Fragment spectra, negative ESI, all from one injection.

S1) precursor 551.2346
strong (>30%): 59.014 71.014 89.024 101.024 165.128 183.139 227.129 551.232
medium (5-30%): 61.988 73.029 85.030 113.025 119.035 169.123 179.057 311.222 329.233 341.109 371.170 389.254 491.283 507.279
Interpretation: Likely formula C24H40O14 ([M-H]-, ion C24H39O14-). CE 27.5.
Fragment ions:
  59.014 C2H3O2-
  71.014 C3H3O2-
  73.029 C3H5O2-
  85.030 C4H5O2-
  89.024 C3H5O3-
  101.024 C4H5O3-
  113.025 C5H5O3-
  119.035 C4H7O4-
  165.128 C11H17O-
  169.123 C10H17O2-
  179.057 C6H11O6-
  183.139 C11H19O2-
  227.129 C12H19O4-
  329.233 C18H33O5-
  341.109 C12H21O11-
  551.232 C24H39O14- (precursor)

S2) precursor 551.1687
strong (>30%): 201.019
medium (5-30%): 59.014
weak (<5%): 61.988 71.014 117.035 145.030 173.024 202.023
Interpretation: No confident match or formula. CE 27.5.

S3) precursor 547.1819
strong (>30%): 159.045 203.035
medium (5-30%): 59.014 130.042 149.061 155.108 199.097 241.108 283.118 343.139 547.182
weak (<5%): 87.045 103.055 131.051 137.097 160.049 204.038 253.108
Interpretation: Likely formula C27H32O12 ([M-H]-, ion C27H31O12-). CE 27.5.
Fragment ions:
  59.014 C2H3O2-
  103.055 C8H7-
  130.042 C9H6O-•
  149.061 C9H9O2-
  155.108 C9H15O2-
  159.045 C10H7O2-
  199.097 C10H15O4-
  203.035 C11H7O4-
  241.108 C12H17O5-
  283.118 C14H19O6-
  343.139 C16H23O8-
  547.182 C27H31O12- (precursor)

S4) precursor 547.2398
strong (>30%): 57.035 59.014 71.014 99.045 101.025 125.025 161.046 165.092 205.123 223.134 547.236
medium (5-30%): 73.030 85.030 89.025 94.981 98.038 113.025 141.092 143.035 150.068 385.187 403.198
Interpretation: Likely formula C25H40O13 ([M-H]-, ion C25H39O13-). Class: Saccharolipids. CE 27.5.
Fragment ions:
  57.035 C3H5O-
  59.014 C2H3O2-
  71.014 C3H3O2-
  73.030 C3H5O2-
  85.030 C4H5O2-
  89.025 C3H5O3-
  99.045 C5H7O2-
  101.025 C4H5O3-
  113.025 C5H5O3-
  125.025 C6H5O3-
  141.092 C8H13O2-
  143.035 C6H7O4-
  150.068 C9H10O2-•
  161.046 C6H9O5-
  165.092 C10H13O2-
  205.123 C13H17O2-
  223.134 C13H19O3-
  385.187 C19H29O8-
  403.198 C19H31O9-
  547.236 C25H39O13- (precursor)

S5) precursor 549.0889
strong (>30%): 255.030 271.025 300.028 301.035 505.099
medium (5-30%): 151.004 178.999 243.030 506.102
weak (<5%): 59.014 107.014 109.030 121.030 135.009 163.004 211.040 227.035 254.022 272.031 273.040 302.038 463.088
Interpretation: Likely formula C24H22O15 ([M-H]-, ion C24H21O15-). CE 27.5.
Fragment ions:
  243.030 C13H7O5-
  300.028 C15H8O7-•
  301.035 C15H9O7-
  463.088 C21H19O12-
  505.099 C23H21O13-
Ranked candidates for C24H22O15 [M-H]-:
  30% Quercetin 3-O-malonylglucoside, O=C(O)CC(=O)OCC1OC(Oc2c(-c3ccc(O)c(O)c3)oc3cc(O)cc(O)c3c2=O)C(O)C(O)C1O
  8% O=C(O)CC(=O)OC1C(Oc2c(-c3ccc(O)c(O)c3)oc3cc(O)cc(O)c3c2=O)OC(CO)C(O)C1O
  6% O=C(O)CC(=O)OC1C(O)C(CO)OC(Oc2c(-c3ccc(O)c(O)c3)oc3cc(O)cc(O)c3c2=O)C1O
  56% none of these

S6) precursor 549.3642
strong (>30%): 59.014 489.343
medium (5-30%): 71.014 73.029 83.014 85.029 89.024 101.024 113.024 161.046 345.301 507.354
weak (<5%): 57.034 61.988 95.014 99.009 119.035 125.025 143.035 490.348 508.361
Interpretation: The ion is C28H53O10-. CE 27.5.
Fragment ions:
  59.014 C2H3O2-
  71.014 C3H3O2-
  73.029 C3H5O2-
  83.014 C4H3O2-
  85.029 C4H5O2-
  89.024 C3H5O3-
  101.024 C4H5O3-
  113.024 C5H5O3-
  161.046 C6H9O5-
  345.301 C20H41O4-
  489.343 C26H49O8-
  507.354 C26H51O9-

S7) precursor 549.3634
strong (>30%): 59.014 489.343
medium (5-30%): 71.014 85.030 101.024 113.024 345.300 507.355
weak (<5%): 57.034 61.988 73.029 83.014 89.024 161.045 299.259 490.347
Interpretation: The ion is C28H53O10-. CE 27.5.
Fragment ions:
  59.014 C2H3O2-
  71.014 C3H3O2-
  73.029 C3H5O2-
  85.030 C4H5O2-
  101.024 C4H5O3-
  113.024 C5H5O3-
  489.343 C26H49O8-
  507.355 C26H51O9-

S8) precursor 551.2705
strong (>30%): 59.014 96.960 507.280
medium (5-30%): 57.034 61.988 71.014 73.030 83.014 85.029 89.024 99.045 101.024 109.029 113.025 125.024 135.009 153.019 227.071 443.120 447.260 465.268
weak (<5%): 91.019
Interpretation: The ion is C25H43O13-. CE 27.5.
Fragment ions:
  57.034 C3H5O-
  59.014 C2H3O2-
  71.014 C3H3O2-
  73.030 C3H5O2-
  83.014 C4H3O2-
  85.029 C4H5O2-
  89.024 C3H5O3-
  99.045 C5H7O2-
  101.024 C4H5O3-
  109.029 C6H5O2-
  113.025 C5H5O3-
  125.024 C6H5O3-
  153.019 C7H5O4-
  227.071 C14H11O3-
  447.260 C22H39O9-

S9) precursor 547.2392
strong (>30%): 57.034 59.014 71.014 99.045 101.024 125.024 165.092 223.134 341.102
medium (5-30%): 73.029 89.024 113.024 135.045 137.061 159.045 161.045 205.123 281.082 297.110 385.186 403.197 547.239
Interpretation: Likely formula C25H40O13 ([M-H]-, ion C25H39O13-). Class: Saccharolipids. CE 27.5.
Fragment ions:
  57.034 C3H5O-
  59.014 C2H3O2-
  71.014 C3H3O2-
  73.029 C3H5O2-
  89.024 C3H5O3-
  99.045 C5H7O2-
  101.024 C4H5O3-
  113.024 C5H5O3-
  125.024 C6H5O3-
  135.045 C8H7O2-
  137.061 C8H9O2-
  159.045 C10H7O2-
  161.045 C6H9O5-
  165.092 C10H13O2-
  205.123 C13H17O2-
  223.134 C13H19O3-
  281.082 C17H13O4-
  403.197 C19H31O9-
  547.239 C25H39O13- (precursor)

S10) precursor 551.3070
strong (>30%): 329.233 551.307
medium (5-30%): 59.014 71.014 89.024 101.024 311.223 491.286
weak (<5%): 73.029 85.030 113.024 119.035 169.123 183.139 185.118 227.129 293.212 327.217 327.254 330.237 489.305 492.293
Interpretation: The ion is C26H47O12-. CE 27.5.
Fragment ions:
  59.014 C2H3O2-
  71.014 C3H3O2-
  73.029 C3H5O2-
  85.030 C4H5O2-
  89.024 C3H5O3-
  101.024 C4H5O3-
  113.024 C5H5O3-
  119.035 C4H7O4-
  169.123 C10H17O2-
  183.139 C11H19O2-
  185.118 C10H17O3-
  227.129 C12H19O4-
  293.212 C18H29O3-
  311.223 C18H31O4-
  327.217 C18H31O5-
  327.254 C19H35O4-
  329.233 C18H33O5-
  491.286 C24H43O10-
  551.307 C26H47O12- (precursor)

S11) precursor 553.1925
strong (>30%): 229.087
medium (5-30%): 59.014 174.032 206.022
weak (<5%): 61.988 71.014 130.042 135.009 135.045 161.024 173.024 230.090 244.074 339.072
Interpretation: Likely formula C26H34O13 ([M-H]-, ion C26H33O13-). CE 27.5.
Fragment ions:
  59.014 C2H3O2-
  174.032 C10H6O3-•
  206.022 C10H6O5-•
  229.087 C14H13O3-
Ranked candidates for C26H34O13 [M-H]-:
  6% Osthenol-7-O-gentiobioside, CC(C)=CCc1c(OC2OC(COC3OC(CO)C(O)C(O)C3O)C(O)C(O)C2O)ccc2ccc(=O)oc12
  4% CC(C)=CCc1cc(OC2OC(CO)C(O)C(O)C2OC2OC(CO)C(O)C(O)C2O)c2oc(=O)ccc2c1
  3% CC(C)=CCc1cc2ccc(=O)oc2cc1OC1OC(CO)C(O)C(O)C1OC1OC(CO)C(O)C(O)C1O
  87% none of these

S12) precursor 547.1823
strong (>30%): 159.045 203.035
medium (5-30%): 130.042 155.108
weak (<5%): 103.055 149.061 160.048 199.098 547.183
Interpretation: Likely formula C27H32O12 ([M-H]-, ion C27H31O12-). CE 27.5.
Fragment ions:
  130.042 C9H6O-•
  149.061 C9H9O2-
  155.108 C9H15O2-
  159.045 C10H7O2-
  199.098 C10H15O4-
  203.035 C11H7O4-
  547.183 C27H31O12- (precursor)

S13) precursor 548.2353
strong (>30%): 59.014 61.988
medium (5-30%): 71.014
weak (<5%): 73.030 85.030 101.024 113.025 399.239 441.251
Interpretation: Best ion formula, uncertain: C24H38NO13-. CE 27.5.
Fragment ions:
  59.014 C2H3O2-
  71.014 C3H3O2-
  101.024 C4H5O3-

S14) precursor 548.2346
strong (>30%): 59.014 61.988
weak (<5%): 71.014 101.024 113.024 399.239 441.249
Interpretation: Best ion formula, uncertain: C24H38NO13-. CE 27.5.
Fragment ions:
  59.014 C2H3O2-

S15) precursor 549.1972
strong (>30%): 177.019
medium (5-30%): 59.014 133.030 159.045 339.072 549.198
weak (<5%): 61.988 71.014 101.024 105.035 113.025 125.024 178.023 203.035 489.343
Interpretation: No confident match or formula. CE 27.5.

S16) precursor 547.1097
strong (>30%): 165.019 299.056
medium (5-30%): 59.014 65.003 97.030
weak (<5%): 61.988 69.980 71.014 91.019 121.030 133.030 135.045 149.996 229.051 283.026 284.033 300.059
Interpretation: Likely formula C25H24O14 ([M-H]-, ion C25H23O14-). CE 27.5.
Fragment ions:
  59.014 C2H3O2-
  65.003 C4HO-
  97.030 C5H5O2-
  165.019 C8H5O4-
  299.056 C16H11O6-

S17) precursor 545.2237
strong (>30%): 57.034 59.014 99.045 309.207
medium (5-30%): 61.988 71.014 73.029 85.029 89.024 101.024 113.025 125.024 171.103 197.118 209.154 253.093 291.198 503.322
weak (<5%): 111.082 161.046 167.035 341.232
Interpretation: The ion is C25H37O13-. CE 27.5.
Fragment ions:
  57.034 C3H5O-
  59.014 C2H3O2-
  71.014 C3H3O2-
  73.029 C3H5O2-
  85.029 C4H5O2-
  89.024 C3H5O3-
  99.045 C5H7O2-
  101.024 C4H5O3-
  111.082 C7H11O-
  113.025 C5H5O3-
  125.024 C6H5O3-
  161.046 C6H9O5-
  167.035 C8H7O4-
  171.103 C9H15O3-
  197.118 C11H17O3-
  209.154 C13H21O2-
  253.093 C9H17O8-
  291.198 C18H27O3-

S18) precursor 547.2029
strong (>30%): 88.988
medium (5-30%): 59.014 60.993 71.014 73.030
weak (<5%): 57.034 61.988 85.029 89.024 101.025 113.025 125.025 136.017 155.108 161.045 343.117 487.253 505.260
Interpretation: The ion is C24H35O14-. CE 27.5.
Fragment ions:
  59.014 C2H3O2-
  60.993 CHO3-
  71.014 C3H3O2-
  73.030 C3H5O2-
  85.029 C4H5O2-
  88.988 C2HO4-
  101.025 C4H5O3-

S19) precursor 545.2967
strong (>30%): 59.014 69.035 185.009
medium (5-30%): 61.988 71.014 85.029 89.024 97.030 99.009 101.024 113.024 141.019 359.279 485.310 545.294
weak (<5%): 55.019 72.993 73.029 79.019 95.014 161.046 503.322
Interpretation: Formula only (level 4): ion C27H45O11-; adduct uncertain. CE 27.5.
Fragment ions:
  55.019 C3H3O-
  59.014 C2H3O2-
  69.035 C4H5O-
  71.014 C3H3O2-
  73.029 C3H5O2-
  85.029 C4H5O2-
  89.024 C3H5O3-
  97.030 C5H5O2-
  99.009 C4H3O3-
  101.024 C4H5O3-
  113.024 C5H5O3-
  141.019 C6H5O4-
  185.009 C7H5O6-
  545.294 C27H45O11- (precursor)

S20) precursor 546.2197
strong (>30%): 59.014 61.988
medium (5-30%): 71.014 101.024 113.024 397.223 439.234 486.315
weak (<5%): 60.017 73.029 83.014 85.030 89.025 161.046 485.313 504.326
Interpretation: Best ion formula, uncertain: C24H36NO13-. CE 27.5.
Fragment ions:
  59.014 C2H3O2-
  71.014 C3H3O2-
  73.029 C3H5O2-
  85.030 C4H5O2-
  101.024 C4H5O3-
  113.024 C5H5O3-
  397.223 C21H33O7-
  439.234 C23H35O8-

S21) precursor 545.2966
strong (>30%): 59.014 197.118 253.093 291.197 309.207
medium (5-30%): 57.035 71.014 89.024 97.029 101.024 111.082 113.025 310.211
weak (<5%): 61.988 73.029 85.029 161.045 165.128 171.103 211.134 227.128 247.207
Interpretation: The ion is C27H45O11-. CE 27.5.
Fragment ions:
  57.035 C3H5O-
  59.014 C2H3O2-
  71.014 C3H3O2-
  85.029 C4H5O2-
  89.024 C3H5O3-
  97.029 C5H5O2-
  101.024 C4H5O3-
  111.082 C7H11O-
  113.025 C5H5O3-
  161.045 C6H9O5-
  165.128 C11H17O-
  171.103 C9H15O3-
  197.118 C11H17O3-
  211.134 C12H19O3-
  227.128 C12H19O4-
  253.093 C9H17O8-
  291.197 C18H27O3-
  309.207 C18H29O4-

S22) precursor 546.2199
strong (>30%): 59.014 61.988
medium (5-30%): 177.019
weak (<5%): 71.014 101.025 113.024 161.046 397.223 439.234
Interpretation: Best ion formula, uncertain: C24H36NO13-. CE 27.5.
Fragment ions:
  59.014 C2H3O2-
  71.014 C3H3O2-
  177.019 C9H5O4-
  439.234 C23H35O8-

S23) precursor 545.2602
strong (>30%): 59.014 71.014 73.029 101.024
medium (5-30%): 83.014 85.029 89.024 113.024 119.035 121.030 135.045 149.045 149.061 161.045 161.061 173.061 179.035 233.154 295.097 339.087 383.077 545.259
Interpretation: The ion is C26H41O12-. CE 27.5.
Fragment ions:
  59.014 C2H3O2-
  71.014 C3H3O2-
  73.029 C3H5O2-
  83.014 C4H3O2-
  85.029 C4H5O2-
  89.024 C3H5O3-
  101.024 C4H5O3-
  113.024 C5H5O3-
  119.035 C4H7O4-
  121.030 C7H5O2-
  135.045 C8H7O2-
  149.045 C5H9O5-
  149.061 C9H9O2-
  161.045 C6H9O5-
  161.061 C10H9O2-
  173.061 C11H9O2-
  179.035 C9H7O4-
  233.154 C15H21O2-
  295.097 C18H15O4-
  545.259 C26H41O12- (precursor)

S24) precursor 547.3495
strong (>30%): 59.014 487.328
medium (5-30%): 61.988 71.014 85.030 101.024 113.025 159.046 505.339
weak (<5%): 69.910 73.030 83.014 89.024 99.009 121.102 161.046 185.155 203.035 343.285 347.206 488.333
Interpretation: The ion is C28H51O10-. CE 27.5.
Fragment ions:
  59.014 C2H3O2-
  71.014 C3H3O2-
  73.030 C3H5O2-
  83.014 C4H3O2-
  85.030 C4H5O2-
  101.024 C4H5O3-
  113.025 C5H5O3-
  159.046 C10H7O2-
  161.046 C6H9O5-
  203.035 C11H7O4-
  487.328 C26H47O8-
  505.339 C26H49O9-

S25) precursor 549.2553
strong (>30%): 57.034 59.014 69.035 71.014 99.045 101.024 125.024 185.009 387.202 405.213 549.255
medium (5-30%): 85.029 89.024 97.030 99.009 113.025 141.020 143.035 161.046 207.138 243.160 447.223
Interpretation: The ion is C25H41O13-. CE 27.5.
Fragment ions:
  57.034 C3H5O-
  59.014 C2H3O2-
  69.035 C4H5O-
  71.014 C3H3O2-
  85.029 C4H5O2-
  89.024 C3H5O3-
  97.030 C5H5O2-
  99.009 C4H3O3-
  99.045 C5H7O2-
  101.024 C4H5O3-
  113.025 C5H5O3-
  125.024 C6H5O3-
  141.020 C6H5O4-
  143.035 C6H7O4-
  161.046 C6H9O5-
  185.009 C7H5O6-
  243.160 C13H23O4-
  387.202 C19H31O8-
  405.213 C19H33O9-
  447.223 C21H35O10-
  549.255 C25H41O13- (precursor)

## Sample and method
Species named by the depositors: Ficus carica
MS platform: Q Exactive
Title: Reference metabolome of Ficus carica, several tissues, redundant spectra removed
